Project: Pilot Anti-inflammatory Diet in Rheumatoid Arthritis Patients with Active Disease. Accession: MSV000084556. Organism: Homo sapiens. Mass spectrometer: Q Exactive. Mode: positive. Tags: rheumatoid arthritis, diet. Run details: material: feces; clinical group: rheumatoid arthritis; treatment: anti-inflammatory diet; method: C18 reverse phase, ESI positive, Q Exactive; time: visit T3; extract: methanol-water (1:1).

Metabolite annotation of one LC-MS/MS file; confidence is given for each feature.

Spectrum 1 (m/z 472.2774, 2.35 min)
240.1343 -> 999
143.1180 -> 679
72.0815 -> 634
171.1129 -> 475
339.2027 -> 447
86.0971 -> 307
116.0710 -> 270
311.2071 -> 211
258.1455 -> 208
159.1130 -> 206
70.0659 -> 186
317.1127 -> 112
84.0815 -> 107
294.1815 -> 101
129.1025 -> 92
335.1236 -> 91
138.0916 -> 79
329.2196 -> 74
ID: Likely formula C21H37N5O7 ([M+H]+, ion C21H38N5O7+). Estimated probability 0.95.
Assigned peaks: 70.0659 = C4H8N+; 72.0815 = C4H10N+; 84.0815 = C5H10N+; 86.0971 = C5H12N+; 116.0710 = C5H10NO2+; 129.1025 = C6H13N2O+; 138.0916 = C8H12NO+; 143.1180 = C7H15N2O+; 159.1130 = C7H15N2O2+; 171.1129 = C8H15N2O2+; 240.1343 = C11H18N3O3+; 258.1455 = C11H20N3O4+; 294.1815 = C15H24N3O3+; 311.2071 = C14H31O7+; 329.2196 = C15H29N4O4+; 339.2027 = C16H27N4O4+

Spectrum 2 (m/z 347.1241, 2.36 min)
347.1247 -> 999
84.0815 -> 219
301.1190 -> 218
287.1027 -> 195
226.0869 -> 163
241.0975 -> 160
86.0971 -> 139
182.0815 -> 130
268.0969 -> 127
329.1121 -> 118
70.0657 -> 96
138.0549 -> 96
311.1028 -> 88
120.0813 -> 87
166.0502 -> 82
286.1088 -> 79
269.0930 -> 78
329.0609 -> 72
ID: Ion formula probably C17H19N2O6+. Estimated probability 0.89.
Assigned peaks: 70.0657 = C4H8N+; 84.0815 = C5H10N+; 86.0971 = C5H12N+; 120.0813 = C8H10N+; 138.0549 = C7H8NO2+; 166.0502 = C8H8NO3+; 182.0815 = C9H12NO3+; 226.0869 = C14H12NO2+; 241.0975 = C14H13N2O2+; 268.0969 = C16H14NO3+ (loss of CH5NO3); 269.0930 = C15H13N2O3+ (loss of C2H6O3); 286.1088 = C16H16NO4+ (loss of CH3NO2); 287.1027 = C15H15N2O4+ (loss of C2H4O2); 301.1190 = C16H17N2O4+ (loss of CH2O2); 311.1028 = C17H15N2O4+ (loss of 2 H2O); 347.1247 = precursor

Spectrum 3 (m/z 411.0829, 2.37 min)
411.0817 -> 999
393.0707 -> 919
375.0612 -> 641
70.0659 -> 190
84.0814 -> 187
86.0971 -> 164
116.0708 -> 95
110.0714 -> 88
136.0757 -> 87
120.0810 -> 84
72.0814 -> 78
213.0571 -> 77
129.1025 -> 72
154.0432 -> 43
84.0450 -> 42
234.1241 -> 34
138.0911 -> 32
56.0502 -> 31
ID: Formula only (level 4): ion C14H16FN8O2S2+; adduct uncertain.
Assigned peaks: 70.0659 = C4H8N+; 72.0814 = C4H10N+; 84.0450 = C4H6NO+; 84.0814 = C5H10N+; 86.0971 = C5H12N+; 110.0714 = C5H8N3+; 116.0708 = C5H10NO2+; 120.0810 = C8H10N+; 129.1025 = C6H13N2O+; 136.0757 = C8H10NO+; 154.0432 = C6H8N3S+; 375.0612 = C14H12FN8S2+ (loss of 2 H2O); 393.0707 = C14H14FN8OS2+ (loss of H2O); 411.0817 = precursor

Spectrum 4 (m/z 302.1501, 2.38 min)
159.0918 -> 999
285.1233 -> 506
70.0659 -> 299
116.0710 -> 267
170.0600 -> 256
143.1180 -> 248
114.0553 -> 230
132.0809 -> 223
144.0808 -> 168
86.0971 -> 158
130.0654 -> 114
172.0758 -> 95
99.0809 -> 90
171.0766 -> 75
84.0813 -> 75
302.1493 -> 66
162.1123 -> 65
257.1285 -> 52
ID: trp-pro, NC(Cc1c[nH]c2ccccc12)C(=O)N1CCCC1C(=O)O or a close isomer (C16H19N3O3, [M+H]+). Likely class: Carboxylic acids and derivatives. Estimated probability 0.91.
Structure candidates for C16H19N3O3 [M+H]+, most likely first: trp-pro, NC(Cc1c[nH]c2ccccc12)C(=O)N1CCCC1C(=O)O 0.91; not listed 0.09
Assigned peaks: 70.0659 = C4H8N+; 84.0813 = C5H10N+; 86.0971 = C5H12N+; 99.0809 = C6H11O+; 114.0553 = C5H8NO2+; 116.0710 = C5H10NO2+; 130.0654 = C9H8N+; 132.0809 = C9H10N+; 143.1180 = C7H15N2O+; 144.0808 = C10H10N+; 159.0918 = C10H11N2+; 170.0600 = C11H8NO+; 171.0766 = C7H11N2O3+; 172.0758 = C11H10NO+; 257.1285 = C15H17N2O2+ (loss of CH3NO); 285.1233 = C16H17N2O3+ (loss of NH3); 302.1493 = precursor

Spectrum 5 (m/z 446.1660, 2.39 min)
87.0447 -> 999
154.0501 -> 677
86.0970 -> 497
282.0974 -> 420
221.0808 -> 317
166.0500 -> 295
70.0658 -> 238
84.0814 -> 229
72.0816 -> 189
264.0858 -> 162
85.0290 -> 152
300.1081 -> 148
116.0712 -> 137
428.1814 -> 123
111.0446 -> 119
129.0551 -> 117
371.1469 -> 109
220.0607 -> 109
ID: Composition C19H28NO11+; not identified further. Estimated probability 0.94.
Assigned peaks: 70.0658 = C4H8N+; 72.0816 = C4H10N+; 84.0814 = C5H10N+; 85.0290 = C4H5O2+; 86.0970 = C5H12N+; 87.0447 = C4H7O2+; 111.0446 = C6H7O2+; 116.0712 = C5H10NO2+; 129.0551 = C6H9O3+; 154.0501 = C7H8NO3+; 166.0500 = C8H8NO3+; 220.0607 = C11H10NO4+; 221.0808 = C12H13O4+; 282.0974 = C13H16NO6+; 300.1081 = C13H18NO7+

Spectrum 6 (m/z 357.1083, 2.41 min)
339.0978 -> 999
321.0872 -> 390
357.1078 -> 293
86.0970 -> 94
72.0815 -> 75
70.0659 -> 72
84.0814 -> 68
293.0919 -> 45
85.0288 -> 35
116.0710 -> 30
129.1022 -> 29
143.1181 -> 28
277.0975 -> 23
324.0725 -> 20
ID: Likely formula C18H16N2O6 ([M+H]+, ion C18H17N2O6+). Estimated probability 0.82.
Assigned peaks: 70.0659 = C4H8N+; 72.0815 = C4H10N+; 84.0814 = C5H10N+; 293.0919 = C17H13N2O3+ (loss of CH2O2 + H2O); 321.0872 = C18H13N2O4+ (loss of 2 H2O); 339.0978 = C18H15N2O5+ (loss of H2O); 357.1078 = precursor

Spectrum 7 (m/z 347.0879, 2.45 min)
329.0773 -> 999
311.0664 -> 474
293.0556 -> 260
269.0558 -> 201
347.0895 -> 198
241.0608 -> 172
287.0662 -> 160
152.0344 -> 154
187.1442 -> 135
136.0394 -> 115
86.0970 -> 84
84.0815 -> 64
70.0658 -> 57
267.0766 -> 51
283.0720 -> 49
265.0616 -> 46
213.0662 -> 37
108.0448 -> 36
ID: Likely formula C16H14N2O7 ([M+H]+, ion C16H15N2O7+). Estimated probability 0.95.
Assigned peaks: 70.0658 = C4H8N+; 136.0394 = C7H6NO2+; 152.0344 = C7H6NO3+; 241.0608 = C13H9N2O3+; 265.0616 = C15H9N2O3+ (loss of CH6O4); 267.0766 = C15H11N2O3+ (loss of CH4O4); 269.0558 = C14H9N2O4+ (loss of C2H6O3); 283.0720 = C15H11N2O4+ (loss of CH2O2 + H2O); 287.0662 = C14H11N2O5+ (loss of C2H4O2); 293.0556 = C16H9N2O4+ (loss of 3 H2O); 311.0664 = C16H11N2O5+ (loss of 2 H2O); 329.0773 = C16H13N2O6+ (loss of H2O); 347.0895 = precursor

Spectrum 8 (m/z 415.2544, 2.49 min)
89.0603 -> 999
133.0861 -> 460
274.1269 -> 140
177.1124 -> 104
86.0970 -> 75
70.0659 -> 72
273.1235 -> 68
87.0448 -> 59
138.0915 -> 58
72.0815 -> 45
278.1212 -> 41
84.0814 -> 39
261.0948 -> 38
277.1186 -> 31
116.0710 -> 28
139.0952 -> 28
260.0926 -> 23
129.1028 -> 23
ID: Composition C18H39O10+; not identified further. This ion alone may not settle the call. Estimated probability 0.90.
Assigned peaks: 87.0448 = C4H7O2+; 89.0603 = C4H9O2+; 133.0861 = C6H13O3+; 177.1124 = C8H17O4+

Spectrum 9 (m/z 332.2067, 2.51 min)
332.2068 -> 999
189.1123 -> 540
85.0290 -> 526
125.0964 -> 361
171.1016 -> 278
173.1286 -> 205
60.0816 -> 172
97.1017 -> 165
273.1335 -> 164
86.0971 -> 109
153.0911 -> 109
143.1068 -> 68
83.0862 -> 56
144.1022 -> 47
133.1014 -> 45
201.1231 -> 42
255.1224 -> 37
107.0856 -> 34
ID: [M+H]+ of CAR 9:1;O2, C16H29NO6 (rule-based lipid annotation). Only the carbons, unsaturation and extra oxygens of the chain are known.
Assigned peaks: 60.0816 = C3H10N+; 83.0862 = C6H11+; 85.0290 = C4H5O2+; 86.0971 = C5H12N+; 97.1017 = C7H13+; 107.0856 = C8H11+; 125.0964 = C8H13O+; 133.1014 = C10H13+; 143.1068 = C8H15O2+; 144.1022 = C7H14NO2+; 153.0911 = C9H13O2+; 171.1016 = C9H15O3+; 189.1123 = C9H17O4+; 255.1224 = C13H19O5+ (loss of C3H11NO); 273.1335 = C13H21O6+ (loss of C3H9N); 332.2068 = precursor

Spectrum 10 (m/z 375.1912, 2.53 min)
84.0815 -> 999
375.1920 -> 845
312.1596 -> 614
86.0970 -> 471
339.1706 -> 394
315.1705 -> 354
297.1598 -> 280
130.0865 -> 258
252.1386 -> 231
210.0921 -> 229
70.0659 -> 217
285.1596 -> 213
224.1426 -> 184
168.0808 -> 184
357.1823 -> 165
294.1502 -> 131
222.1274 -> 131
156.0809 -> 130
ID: Likely formula C20H26N2O5 ([M+H]+, ion C20H27N2O5+). Estimated probability 0.88.
Assigned peaks: 70.0659 = C4H8N+; 84.0815 = C5H10N+; 86.0970 = C5H12N+; 130.0865 = C6H12NO2+; 156.0809 = C11H10N+; 168.0808 = C12H10N+; 210.0921 = C14H12NO+; 222.1274 = C16H16N+; 252.1386 = C17H18NO+; 285.1596 = C17H21N2O2+ (loss of C3H6O3); 294.1502 = C19H20NO2+ (loss of CH7NO3); 297.1598 = C18H21N2O2+ (loss of C2H6O3); 312.1596 = C19H22NO3+ (loss of CH5NO2); 315.1705 = C18H23N2O3+ (loss of C2H4O2); 339.1706 = C20H23N2O3+ (loss of 2 H2O); 357.1823 = C20H25N2O4+ (loss of H2O); 375.1920 = precursor

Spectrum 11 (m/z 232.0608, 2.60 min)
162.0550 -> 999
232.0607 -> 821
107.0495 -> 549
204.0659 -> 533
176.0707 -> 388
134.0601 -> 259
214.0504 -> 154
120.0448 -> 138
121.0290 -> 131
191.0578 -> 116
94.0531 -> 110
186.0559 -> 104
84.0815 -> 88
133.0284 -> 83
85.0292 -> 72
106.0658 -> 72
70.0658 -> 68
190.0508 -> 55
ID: Composition C12H10NO4+; not identified further. Estimated probability 0.98.
Assigned peaks: 85.0292 = C4H5O2+; 107.0495 = C7H7O+; 120.0448 = C7H6NO+; 121.0290 = C7H5O2+; 133.0284 = C8H5O2+ (loss of C4H5NO2); 134.0601 = C8H8NO+ (loss of C4H2O3); 162.0550 = C9H8NO2+ (loss of C3H2O2); 176.0707 = C10H10NO2+ (loss of C2O2); 186.0559 = C11H8NO2+ (loss of CH2O2); 190.0508 = C10H8NO3+ (loss of C2H2O); 191.0578 = C10H9NO3+•; 204.0659 = C11H10NO3+ (loss of CO); 214.0504 = C12H8NO3+ (loss of H2O); 232.0607 = precursor

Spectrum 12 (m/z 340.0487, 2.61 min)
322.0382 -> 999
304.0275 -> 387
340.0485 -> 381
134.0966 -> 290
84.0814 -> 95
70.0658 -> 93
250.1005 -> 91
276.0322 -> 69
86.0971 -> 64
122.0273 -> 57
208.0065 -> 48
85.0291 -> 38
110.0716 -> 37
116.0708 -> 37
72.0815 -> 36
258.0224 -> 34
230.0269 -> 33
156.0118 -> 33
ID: Best formula C14H13NO7S as [M+H]+; not identified further.
Assigned peaks: 70.0658 = C4H8N+; 122.0273 = C3H8NO2S+; 208.0065 = C9H6NO3S+; 276.0322 = C13H10NO4S+ (loss of CH2O2 + H2O); 304.0275 = C14H10NO5S+ (loss of 2 H2O); 322.0382 = C14H12NO6S+ (loss of H2O); 340.0485 = precursor

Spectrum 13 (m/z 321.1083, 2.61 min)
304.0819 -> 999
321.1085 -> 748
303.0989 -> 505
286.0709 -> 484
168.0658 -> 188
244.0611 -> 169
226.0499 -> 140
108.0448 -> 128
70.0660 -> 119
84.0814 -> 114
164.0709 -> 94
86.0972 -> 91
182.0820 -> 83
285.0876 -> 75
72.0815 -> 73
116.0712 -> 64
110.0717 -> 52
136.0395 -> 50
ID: Composition C15H17N2O6+; not identified further. Estimated probability 0.98.
Assigned peaks: 70.0660 = C4H8N+; 72.0815 = C4H10N+; 84.0814 = C5H10N+; 86.0972 = C5H12N+; 108.0448 = C6H6NO+; 116.0712 = C5H10NO2+; 136.0395 = C7H6NO2+; 164.0709 = C9H10NO2+; 168.0658 = C8H10NO3+; 182.0820 = C9H12NO3+; 226.0499 = C13H8NO3+ (loss of C2H9NO3); 244.0611 = C13H10NO4+ (loss of C2H7NO2); 285.0876 = C15H13N2O4+ (loss of 2 H2O); 286.0709 = C15H12NO5+ (loss of H2O + NH3); 303.0989 = C15H15N2O5+ (loss of H2O); 304.0819 = C15H14NO6+ (loss of NH3); 321.1085 = precursor

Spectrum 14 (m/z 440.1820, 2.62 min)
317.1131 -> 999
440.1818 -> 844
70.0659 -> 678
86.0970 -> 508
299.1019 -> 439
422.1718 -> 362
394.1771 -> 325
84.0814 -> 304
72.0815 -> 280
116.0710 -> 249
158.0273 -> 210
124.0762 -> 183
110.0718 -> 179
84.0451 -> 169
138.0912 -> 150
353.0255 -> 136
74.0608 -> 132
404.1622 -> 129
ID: Ion formula probably C23H26N3O6+. This ion alone may not settle the call. Estimated probability 0.51.
Assigned peaks: 70.0659 = C4H8N+; 72.0815 = C4H10N+; 74.0608 = C3H8NO+; 84.0451 = C4H6NO+; 84.0814 = C5H10N+; 86.0970 = C5H12N+; 110.0718 = C5H8N3+; 116.0710 = C5H10NO2+; 124.0762 = C7H10NO+; 138.0912 = C8H12NO+; 317.1131 = C16H17N2O5+; 394.1771 = C22H24N3O4+ (loss of CH2O2); 404.1622 = C23H22N3O4+ (loss of 2 H2O); 422.1718 = C23H24N3O5+ (loss of H2O); 440.1818 = precursor

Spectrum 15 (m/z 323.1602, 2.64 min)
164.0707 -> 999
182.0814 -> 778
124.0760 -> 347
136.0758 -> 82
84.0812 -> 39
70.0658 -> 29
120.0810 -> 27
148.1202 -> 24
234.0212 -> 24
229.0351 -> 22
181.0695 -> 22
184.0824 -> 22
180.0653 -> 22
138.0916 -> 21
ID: Ion formula probably C16H23N2O5+. Estimated probability 0.51.
Assigned peaks: 124.0760 = C7H10NO+; 136.0758 = C8H10NO+; 164.0707 = C9H10NO2+; 182.0814 = C9H12NO3+

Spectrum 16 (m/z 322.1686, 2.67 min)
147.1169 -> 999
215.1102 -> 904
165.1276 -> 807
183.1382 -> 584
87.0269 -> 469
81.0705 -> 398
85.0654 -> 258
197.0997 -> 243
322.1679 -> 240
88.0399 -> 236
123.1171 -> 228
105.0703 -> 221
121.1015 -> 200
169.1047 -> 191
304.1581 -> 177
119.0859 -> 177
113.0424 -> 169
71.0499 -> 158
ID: Likely formula C14H27NO5S ([M+H]+, ion C14H28NO5S+). Likely class: Carboxylic acids and derivatives. Estimated probability 0.99.
Assigned peaks: 71.0499 = C4H7O+; 81.0705 = C6H9+; 85.0654 = C5H9O+; 87.0269 = C4H7S+; 88.0399 = C3H6NO2+; 105.0703 = C8H9+; 113.0424 = C6H9S+; 119.0859 = C9H11+; 121.1015 = C9H13+; 123.1171 = C9H15+; 147.1169 = C11H15+; 165.1276 = C11H17O+; 169.1047 = C10H17S+; 183.1382 = C11H19O2+; 197.0997 = C11H17OS+; 215.1102 = C11H19O2S+; 304.1581 = C14H26NO4S+ (loss of H2O); 322.1679 = precursor

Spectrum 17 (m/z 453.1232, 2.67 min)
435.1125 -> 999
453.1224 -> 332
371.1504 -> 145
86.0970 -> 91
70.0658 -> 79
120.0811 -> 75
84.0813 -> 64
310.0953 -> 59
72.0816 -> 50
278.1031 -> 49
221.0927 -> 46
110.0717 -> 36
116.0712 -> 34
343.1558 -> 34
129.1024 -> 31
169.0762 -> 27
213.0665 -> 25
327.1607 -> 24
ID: Composition C22H21N4O5S+; not identified further. Estimated probability 0.95.
Assigned peaks: 70.0658 = C4H8N+; 72.0816 = C4H10N+; 84.0813 = C5H10N+; 86.0970 = C5H12N+; 120.0811 = C8H10N+; 221.0927 = C11H13N2O3+; 278.1031 = C14H16NO5+; 371.1504 = C22H19N4O2+ (loss of H2O3S); 435.1125 = C22H19N4O4S+ (loss of H2O); 453.1224 = precursor

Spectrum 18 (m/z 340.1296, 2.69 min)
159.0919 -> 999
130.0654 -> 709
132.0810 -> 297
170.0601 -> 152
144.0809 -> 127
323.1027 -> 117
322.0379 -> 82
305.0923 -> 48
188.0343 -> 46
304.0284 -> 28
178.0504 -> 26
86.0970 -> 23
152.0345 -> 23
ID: Likely formula C18H17N3O4 ([M+H]+, ion C18H18N3O4+). Likely class: Carboxylic acids and derivatives. Estimated probability 0.98.
Structure candidates for C18H17N3O4 [M+H]+, most likely first: NC(Cc1c[nH]c2ccccc12)C(=O)Nc1ccc(O)c(C(=O)O)c1 (in silico) 0.22; not listed 0.78
Assigned peaks: 130.0654 = C9H8N+; 132.0810 = C9H10N+; 144.0809 = C10H10N+; 159.0919 = C10H11N2+; 170.0601 = C11H8NO+; 188.0343 = C10H6NO3+; 305.0923 = C18H13N2O3+ (loss of H2O + NH3); 323.1027 = C18H15N2O4+ (loss of NH3)

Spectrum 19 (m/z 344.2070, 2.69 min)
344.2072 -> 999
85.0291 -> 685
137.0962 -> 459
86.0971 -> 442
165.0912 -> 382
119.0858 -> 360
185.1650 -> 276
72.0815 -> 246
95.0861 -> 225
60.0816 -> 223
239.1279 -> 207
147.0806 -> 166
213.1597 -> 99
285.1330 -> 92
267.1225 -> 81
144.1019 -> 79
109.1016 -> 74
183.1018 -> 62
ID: [M+H]+ of CAR 10:2;O2, C17H29NO6 (rule-based lipid annotation). Only the carbons, unsaturation and extra oxygens of the chain are known.
Assigned peaks: 60.0816 = C3H10N+; 72.0815 = C4H10N+; 85.0291 = C4H5O2+; 86.0971 = C5H12N+; 95.0861 = C7H11+; 109.1016 = C8H13+; 119.0858 = C9H11+; 137.0962 = C9H13O+; 144.1019 = C7H14NO2+; 147.0806 = C10H11O+; 165.0912 = C10H13O2+; 183.1018 = C10H15O3+; 239.1279 = C13H19O4+; 267.1225 = C14H19O5+ (loss of C3H11NO); 285.1330 = C14H21O6+ (loss of C3H9N); 344.2072 = precursor

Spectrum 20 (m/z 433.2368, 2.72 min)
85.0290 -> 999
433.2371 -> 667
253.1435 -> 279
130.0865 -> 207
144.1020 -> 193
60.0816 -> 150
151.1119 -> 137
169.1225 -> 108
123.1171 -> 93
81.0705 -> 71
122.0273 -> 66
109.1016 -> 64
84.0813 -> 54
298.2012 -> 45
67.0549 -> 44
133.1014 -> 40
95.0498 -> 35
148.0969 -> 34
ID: Likely formula C20H36N2O6S ([M+H]+, ion C20H37N2O6S+). Estimated probability 0.93.
Structure candidates for C20H36N2O6S [M+H]+, most likely first: CCCCCC=CC(CC(=O)OC(CC(=O)[O-])C[N+](C)(C)C)SCC(N)C(=O)O (in silico) 0.14; CCCCCC=CC(CC(=O)OC(CCC(=O)[O-])[N+](C)(C)C)SCC(N)C(=O)O (in silico) 0.03; not listed 0.83
Assigned peaks: 60.0816 = C3H10N+; 67.0549 = C5H7+; 81.0705 = C6H9+; 84.0813 = C5H10N+; 85.0290 = C4H5O2+; 109.1016 = C8H13+; 122.0273 = C3H8NO2S+; 123.1171 = C9H15+; 130.0865 = C6H12NO2+; 133.1014 = C10H13+; 144.1020 = C7H14NO2+; 151.1119 = C10H15O+; 169.1225 = C10H17O2+; 253.1435 = C14H21O4+; 298.2012 = C16H28NO4+; 433.2371 = precursor

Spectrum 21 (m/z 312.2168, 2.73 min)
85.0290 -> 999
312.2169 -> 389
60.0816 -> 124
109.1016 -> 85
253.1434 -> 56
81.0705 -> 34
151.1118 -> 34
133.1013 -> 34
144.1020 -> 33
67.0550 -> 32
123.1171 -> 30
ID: acylcarnitine; CAR 10:2; C17H29NO4; [M+H]+. The chain is known only by its carbons and double bonds.
Assigned peaks: 60.0816 = C3H10N+; 85.0290 = C4H5O2+; 109.1016 = C8H13+; 253.1434 = C14H21O4+ (loss of C3H9N); 312.2169 = precursor

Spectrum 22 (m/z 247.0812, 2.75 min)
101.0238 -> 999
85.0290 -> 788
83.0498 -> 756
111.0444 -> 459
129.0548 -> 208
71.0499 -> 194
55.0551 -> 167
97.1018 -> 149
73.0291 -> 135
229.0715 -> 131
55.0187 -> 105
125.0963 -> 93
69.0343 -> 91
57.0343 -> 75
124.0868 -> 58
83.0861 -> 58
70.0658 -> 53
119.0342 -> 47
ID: Composition C10H15O7+; not identified further. Estimated probability 1.00.
Structure candidates, most likely first: O=C(O)CCC(=O)OC1COC2C(O)COC12 as [M+H]+ 0.06; CC1OC(O)C(OC(=O)CCC(=O)O)C(O)C1O as [M+H-H2O]+ (in silico) 0.04; CC1OC(O)C(O)C(OC(=O)CCC(=O)O)C1O as [M+H-H2O]+ (in silico) 0.03; not listed 0.87
Assigned peaks: 55.0187 = C3H3O+; 55.0551 = C4H7+; 57.0343 = C3H5O+; 69.0343 = C4H5O+; 71.0499 = C4H7O+; 73.0291 = C3H5O2+; 83.0498 = C5H7O+; 83.0861 = C6H11+; 85.0290 = C4H5O2+; 97.1018 = C7H13+; 101.0238 = C4H5O3+; 111.0444 = C6H7O2+; 119.0342 = C4H7O4+; 125.0963 = C8H13O+; 129.0548 = C6H9O3+; 229.0715 = C10H13O6+ (loss of H2O)

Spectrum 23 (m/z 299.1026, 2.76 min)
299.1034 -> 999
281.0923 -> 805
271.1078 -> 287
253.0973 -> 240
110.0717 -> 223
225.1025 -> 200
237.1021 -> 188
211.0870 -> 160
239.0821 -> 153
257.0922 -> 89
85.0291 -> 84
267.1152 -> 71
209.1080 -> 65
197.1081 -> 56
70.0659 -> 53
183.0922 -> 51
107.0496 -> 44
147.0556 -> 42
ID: Composition C16H15N2O4+; not identified further. Estimated probability 1.00.
Assigned peaks: 70.0659 = C4H8N+; 85.0291 = C4H5O2+; 107.0496 = C7H7O+; 147.0556 = C8H7N2O+; 183.0922 = C12H11N2+; 197.1081 = C13H13N2+; 209.1080 = C14H13N2+ (loss of C2H2O4); 211.0870 = C13H11N2O+ (loss of C3H4O3); 225.1025 = C14H13N2O+ (loss of C2H2O3); 237.1021 = C15H13N2O+ (loss of CH2O3); 239.0821 = C14H11N2O2+ (loss of C2H4O2); 253.0973 = C15H13N2O2+ (loss of CH2O2); 257.0922 = C14H13N2O3+ (loss of C2H2O); 271.1078 = C15H15N2O3+ (loss of CO); 281.0923 = C16H13N2O3+ (loss of H2O); 299.1034 = precursor

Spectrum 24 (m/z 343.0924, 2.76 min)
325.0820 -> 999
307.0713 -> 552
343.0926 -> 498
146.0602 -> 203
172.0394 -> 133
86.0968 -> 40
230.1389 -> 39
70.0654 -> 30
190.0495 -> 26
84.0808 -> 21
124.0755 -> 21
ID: Composition C17H15N2O6+; not identified further. Estimated probability 0.95.
Assigned peaks: 146.0602 = C9H8NO+; 172.0394 = C10H6NO2+; 307.0713 = C17H11N2O4+ (loss of 2 H2O); 325.0820 = C17H13N2O5+ (loss of H2O); 343.0926 = precursor

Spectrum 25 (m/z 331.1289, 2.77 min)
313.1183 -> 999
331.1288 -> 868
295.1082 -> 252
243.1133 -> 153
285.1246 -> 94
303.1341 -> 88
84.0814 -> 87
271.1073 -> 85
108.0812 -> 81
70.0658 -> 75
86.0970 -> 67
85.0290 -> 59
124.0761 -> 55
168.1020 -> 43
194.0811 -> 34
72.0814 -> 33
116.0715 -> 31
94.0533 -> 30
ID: Likely formula C17H18N2O5 ([M+H]+, ion C17H19N2O5+). Estimated probability 0.89.
Assigned peaks: 70.0658 = C4H8N+; 84.0814 = C5H10N+; 85.0290 = C4H5O2+; 86.0970 = C5H12N+; 108.0812 = C7H10N+; 124.0761 = C7H10NO+; 168.1020 = C9H14NO2+; 243.1133 = C14H15N2O2+ (loss of C3H4O3); 271.1073 = C15H15N2O3+ (loss of C2H4O2); 285.1246 = C16H17N2O3+ (loss of CH2O2); 295.1082 = C17H15N2O3+ (loss of 2 H2O); 303.1341 = C16H19N2O4+ (loss of CO); 313.1183 = C17H17N2O4+ (loss of H2O); 331.1288 = precursor

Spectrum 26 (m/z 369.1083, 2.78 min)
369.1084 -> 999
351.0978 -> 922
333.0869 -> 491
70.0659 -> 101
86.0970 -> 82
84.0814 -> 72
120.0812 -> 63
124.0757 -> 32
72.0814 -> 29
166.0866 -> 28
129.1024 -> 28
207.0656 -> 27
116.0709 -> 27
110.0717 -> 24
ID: Ion formula probably C19H17N2O6+. Estimated probability 0.65.
Structure candidates for C19H16N2O6 [M+H]+, most likely first: CCc1cc(-c2n[nH]c(C(=O)O)c2-c2ccc3c(c2)OCO3)c(O)cc1O 0.45; not listed 0.55
Assigned peaks: 70.0659 = C4H8N+; 84.0814 = C5H10N+; 120.0812 = C8H10N+; 333.0869 = C19H13N2O4+ (loss of 2 H2O); 351.0978 = C19H15N2O5+ (loss of H2O); 369.1084 = precursor

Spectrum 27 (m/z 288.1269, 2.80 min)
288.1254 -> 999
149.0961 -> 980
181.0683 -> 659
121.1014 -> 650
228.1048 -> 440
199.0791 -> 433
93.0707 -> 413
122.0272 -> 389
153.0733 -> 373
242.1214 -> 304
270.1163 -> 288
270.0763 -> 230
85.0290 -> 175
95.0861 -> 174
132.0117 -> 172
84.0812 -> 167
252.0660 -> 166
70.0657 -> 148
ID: Composition C13H22NO4S+; not identified further. Estimated probability 0.99.
Assigned peaks: 70.0657 = C4H8N+; 84.0812 = C5H10N+; 85.0290 = C4H5O2+; 93.0707 = C7H9+; 95.0861 = C7H11+; 121.1014 = C9H13+; 122.0272 = C3H8NO2S+; 132.0117 = C4H6NO2S+; 149.0961 = C10H13O+; 153.0733 = C9H13S+; 181.0683 = C10H13OS+; 199.0791 = C10H15O2S+ (loss of C3H7NO2); 228.1048 = C11H18NO2S+ (loss of C2H4O2); 242.1214 = C12H20NO2S+ (loss of CH2O2); 270.1163 = C13H20NO3S+ (loss of H2O); 288.1254 = precursor

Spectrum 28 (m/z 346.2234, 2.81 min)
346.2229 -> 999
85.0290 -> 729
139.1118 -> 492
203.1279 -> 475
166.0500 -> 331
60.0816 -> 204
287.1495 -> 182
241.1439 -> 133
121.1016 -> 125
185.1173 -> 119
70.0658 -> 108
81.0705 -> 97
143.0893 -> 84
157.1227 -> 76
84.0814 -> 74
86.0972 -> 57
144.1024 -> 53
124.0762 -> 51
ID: acylcarnitine; CAR 10:1;O2; C17H31NO6; [M+H]+.
Assigned peaks: 60.0816 = C3H10N+; 70.0658 = C4H8N+; 81.0705 = C6H9+; 84.0814 = C5H10N+; 85.0290 = C4H5O2+; 86.0972 = C5H12N+; 121.1016 = C9H13+; 124.0762 = C7H10NO+; 139.1118 = C9H15O+; 144.1024 = C7H14NO2+; 157.1227 = C9H17O2+; 166.0500 = C8H8NO3+; 185.1173 = C10H17O3+; 203.1279 = C10H19O4+; 241.1439 = C13H21O4+; 287.1495 = C14H23O6+ (loss of C3H9N); 346.2229 = precursor

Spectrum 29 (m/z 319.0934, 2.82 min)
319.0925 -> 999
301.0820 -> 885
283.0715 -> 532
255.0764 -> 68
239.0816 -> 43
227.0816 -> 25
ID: Likely formula C15H14N2O6 ([M+H]+, ion C15H15N2O6+). Estimated probability 0.96.
Assigned peaks: 239.0816 = C14H11N2O2+ (loss of CH4O4); 255.0764 = C14H11N2O3+ (loss of CH2O2 + H2O); 283.0715 = C15H11N2O4+ (loss of 2 H2O); 301.0820 = C15H13N2O5+ (loss of H2O); 319.0925 = precursor
